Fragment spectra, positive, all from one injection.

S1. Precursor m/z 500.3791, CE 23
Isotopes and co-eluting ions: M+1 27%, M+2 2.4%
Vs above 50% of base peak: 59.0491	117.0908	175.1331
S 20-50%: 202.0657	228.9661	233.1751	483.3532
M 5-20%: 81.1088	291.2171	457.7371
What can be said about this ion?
C24H50O9, seen as [M+NH4]+; assigned to PPG (8), CC(O)COC(C)COC(C)COC(C)COC(C)COC(C)COC(C)COC(C)CO. Class: Organooxygen compounds. Observed at 118 s.
Possible structures for C24H50O9 [M+NH4]+ (probability): PPG (8), CC(O)COC(C)COC(C)COC(C)COC(C)COC(C)COC(C)COC(C)CO: 91% | other: 9%

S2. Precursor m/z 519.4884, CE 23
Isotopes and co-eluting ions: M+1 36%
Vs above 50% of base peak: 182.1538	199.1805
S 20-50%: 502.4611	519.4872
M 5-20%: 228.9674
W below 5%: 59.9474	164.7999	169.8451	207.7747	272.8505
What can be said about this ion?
Assigned ions: 502.4611 C33H60NO2+, 199.1805 C11H23N2O+, 182.1538 C11H20NO+. Ion formula probably C33H63N2O2+. Observed at 353 s.

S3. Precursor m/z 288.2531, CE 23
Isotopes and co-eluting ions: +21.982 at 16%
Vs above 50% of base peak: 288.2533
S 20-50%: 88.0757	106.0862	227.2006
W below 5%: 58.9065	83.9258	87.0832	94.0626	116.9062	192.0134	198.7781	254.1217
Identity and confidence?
Fragments: 227.2006 C14H27O2+, 106.0862 C4H12NO2+, 88.0757 C4H10NO+. Lauryl diethanolamide, CCCCCCCCCCCC(=O)N(CCO)CCO or a close isomer (C16H33NO3, [M+H]+). Class: Fatty Acyls. Observed at 154 s.
Possible structures for C16H33NO3 [M+H]+ (probability): Lauryl diethanolamide, CCCCCCCCCCCC(=O)N(CCO)CCO: 16% | other: 84%

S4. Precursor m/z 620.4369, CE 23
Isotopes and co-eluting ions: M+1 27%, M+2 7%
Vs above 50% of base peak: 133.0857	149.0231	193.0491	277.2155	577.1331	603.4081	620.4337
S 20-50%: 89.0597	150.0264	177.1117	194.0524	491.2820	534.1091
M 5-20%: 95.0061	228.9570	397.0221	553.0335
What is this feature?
C32H62NO10+; most likely C32H58O10 as [M+NH4]+. No structure assigned. Class: Benzene and substituted derivatives. Observed at 191 s.
Possible structures for C32H58O10 [M+NH4]+ (probability): Igepal CA, CC(C)(C)CC(C)(C)c1ccc(OCCOCCOCCOCCOCCOCCOCCOCCOCCO)cc1: 49% | CCCCCCCCc1ccc(OCCOCCOCCOCCOCCOCCOCCOCCOCCO)cc1: 13% | other: 38%

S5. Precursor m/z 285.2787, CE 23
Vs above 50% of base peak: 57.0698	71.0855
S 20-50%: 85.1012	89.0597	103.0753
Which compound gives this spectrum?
Fragment formulas: 85.1012 C6H13+, 71.0855 C5H11+, 57.0698 C4H9+. Ion formula C18H37O2+; adduct and structure open. Class: Fatty Acyls. May be an in-source fragment. Observed at 337 s.

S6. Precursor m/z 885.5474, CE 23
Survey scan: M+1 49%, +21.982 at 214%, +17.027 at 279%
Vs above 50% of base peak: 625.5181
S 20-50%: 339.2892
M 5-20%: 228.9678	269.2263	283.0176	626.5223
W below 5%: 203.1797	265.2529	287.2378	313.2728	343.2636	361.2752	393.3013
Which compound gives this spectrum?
Fragment formulas: 339.2892 C21H39O3+, 269.2263 C20H29+. C47H82O13P+; most likely C47H81O13P as [M+H]+. No structure assigned. Class: Glycerophospholipids. Observed at 385 s.

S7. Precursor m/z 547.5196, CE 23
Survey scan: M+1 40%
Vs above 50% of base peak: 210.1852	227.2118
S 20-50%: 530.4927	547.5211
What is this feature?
Fragments: 530.4927 C35H64NO2+, 227.2118 C13H27N2O+, 210.1852 C13H24NO+. Level 4: C35H67N2O2+. Observed at 362 s.

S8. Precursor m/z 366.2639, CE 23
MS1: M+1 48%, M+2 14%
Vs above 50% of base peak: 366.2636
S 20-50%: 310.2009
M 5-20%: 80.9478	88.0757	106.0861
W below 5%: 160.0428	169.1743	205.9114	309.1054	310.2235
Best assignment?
Peaks explained: 310.2009 C17H28NO4+, 106.0861 C4H12NO2+, 88.0757 C4H10NO+. C21H36NO4+; most likely C21H35NO4 as [M+H]+. No structure assigned. Observed at 121 s.
Possible structures for C21H35NO4 [M+H]+ (probability): CC(C)(C)c1cc(CCC(=O)N(CCO)CCO)cc(C(C)(C)C)c1O: 46% | other: 54%

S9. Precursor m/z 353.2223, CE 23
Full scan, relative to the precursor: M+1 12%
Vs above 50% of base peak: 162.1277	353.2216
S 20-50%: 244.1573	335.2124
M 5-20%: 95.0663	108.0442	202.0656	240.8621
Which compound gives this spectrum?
Fragments: 335.2124 C22H27N2O+, 162.1277 C11H16N+, 108.0442 C6H6NO+. Ion formula C22H29N2O2+; adduct and structure open. Class: Oxazinanes. Observed at 95 s.

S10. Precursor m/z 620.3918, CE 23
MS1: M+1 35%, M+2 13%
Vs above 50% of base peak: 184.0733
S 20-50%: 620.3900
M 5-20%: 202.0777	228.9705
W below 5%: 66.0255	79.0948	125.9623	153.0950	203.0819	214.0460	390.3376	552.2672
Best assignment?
Ion formula C31H59NO9P+; adduct and structure open. Class: Glycerophospholipids. Observed at 280 s.

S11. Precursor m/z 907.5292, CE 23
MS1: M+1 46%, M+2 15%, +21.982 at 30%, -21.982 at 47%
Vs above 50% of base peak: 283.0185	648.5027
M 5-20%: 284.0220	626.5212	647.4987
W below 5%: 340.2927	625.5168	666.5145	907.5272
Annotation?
Lipid PI 38:5 (C47H81O13P, [M+Na]+); chains and positions are not fixed. Observed at 385 s.

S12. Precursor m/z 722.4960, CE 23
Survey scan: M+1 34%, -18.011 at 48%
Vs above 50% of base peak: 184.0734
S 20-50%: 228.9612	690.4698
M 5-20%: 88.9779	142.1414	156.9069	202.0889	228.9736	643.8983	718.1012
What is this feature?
Main product ions: 690.4698 C36H69NO9P+, 228.9736 C4H6O9P+, 184.0734 C5H15NO4P+. Ion formula C37H73NO10P+; adduct and structure open. Class: Glycerophospholipids. Observed at 324 s.

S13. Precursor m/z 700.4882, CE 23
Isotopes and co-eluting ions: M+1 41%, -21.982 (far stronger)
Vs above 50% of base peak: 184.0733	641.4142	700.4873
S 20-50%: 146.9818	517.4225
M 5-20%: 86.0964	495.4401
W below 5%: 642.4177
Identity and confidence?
Ion formula C36H72NNaO8P+; adduct and structure open. Class: Glycerophospholipids. Observed at 388 s.

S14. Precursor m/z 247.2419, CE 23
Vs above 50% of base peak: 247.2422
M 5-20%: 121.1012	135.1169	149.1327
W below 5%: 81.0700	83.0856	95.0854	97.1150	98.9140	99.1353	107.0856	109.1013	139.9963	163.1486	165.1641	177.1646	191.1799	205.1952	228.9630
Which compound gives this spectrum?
Fragments: 135.1169 C10H15+, 121.1012 C9H13+. Ion formula C18H31+; adduct and structure open. Observed at 313 s.

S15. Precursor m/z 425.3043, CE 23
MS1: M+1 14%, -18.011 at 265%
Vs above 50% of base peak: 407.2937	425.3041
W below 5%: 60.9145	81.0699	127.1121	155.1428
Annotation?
Ion formula probably C28H41O3+. Observed at 339 s.

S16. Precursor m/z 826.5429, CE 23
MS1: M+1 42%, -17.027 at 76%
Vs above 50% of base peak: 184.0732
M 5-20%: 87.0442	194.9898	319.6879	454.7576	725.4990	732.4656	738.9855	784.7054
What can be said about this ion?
Ion formula C41H81NO13P+; adduct and structure open. Class: Glycerophospholipids. This ion alone may not settle the call. Observed at 374 s.

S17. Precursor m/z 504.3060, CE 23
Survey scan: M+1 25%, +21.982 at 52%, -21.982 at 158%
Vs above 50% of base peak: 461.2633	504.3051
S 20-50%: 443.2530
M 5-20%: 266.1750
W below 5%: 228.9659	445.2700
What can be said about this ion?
Main product ions: 461.2633 C21H43NaO7P+, 443.2530 C21H41NaO6P+, 266.1750 C15H24NO3+. Lipid LPE 18:0 (C23H48NO7P, [M+Na]+); chains and positions are not fixed. Observed at 306 s.

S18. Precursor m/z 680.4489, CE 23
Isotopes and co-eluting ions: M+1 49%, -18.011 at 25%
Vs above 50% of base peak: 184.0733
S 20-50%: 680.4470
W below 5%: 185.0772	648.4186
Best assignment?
Ion formula C34H67NO10P+; adduct and structure open. Class: Glycerophospholipids. Observed at 312 s.

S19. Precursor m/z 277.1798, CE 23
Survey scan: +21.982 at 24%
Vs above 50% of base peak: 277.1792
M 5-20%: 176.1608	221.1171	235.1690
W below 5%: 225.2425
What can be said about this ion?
Assigned ions: 235.1690 C15H23O2+, 221.1171 C13H17O3+. Ion formula C17H25O3+; adduct and structure open. Observed at 263 s.

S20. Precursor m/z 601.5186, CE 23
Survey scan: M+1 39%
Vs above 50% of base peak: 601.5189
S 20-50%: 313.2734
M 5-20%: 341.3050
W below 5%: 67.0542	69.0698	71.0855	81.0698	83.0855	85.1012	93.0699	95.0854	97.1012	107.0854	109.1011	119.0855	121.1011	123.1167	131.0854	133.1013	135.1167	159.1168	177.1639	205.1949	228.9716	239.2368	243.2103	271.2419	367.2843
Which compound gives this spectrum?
Fragment formulas: 341.3050 C21H41O3+, 313.2734 C19H37O3+, 239.2368 C16H31O+, 205.1949 C15H25+, 109.1011 C8H13+, 95.0854 C7H11+. Ion formula probably C39H69O4+. Observed at 394 s.

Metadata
Sample origin: Homo sapiens
Acquired on: Thermo Orbitrap Exploris 240
Run details: material: cultured fibroblast cells; strain: HFF-hTERT fibroblasts; treatment: HCMV infection (TB40/E-GFP); time: 72 hours post infection; sample source: Primary human fibroblast cells (HFF)
Project: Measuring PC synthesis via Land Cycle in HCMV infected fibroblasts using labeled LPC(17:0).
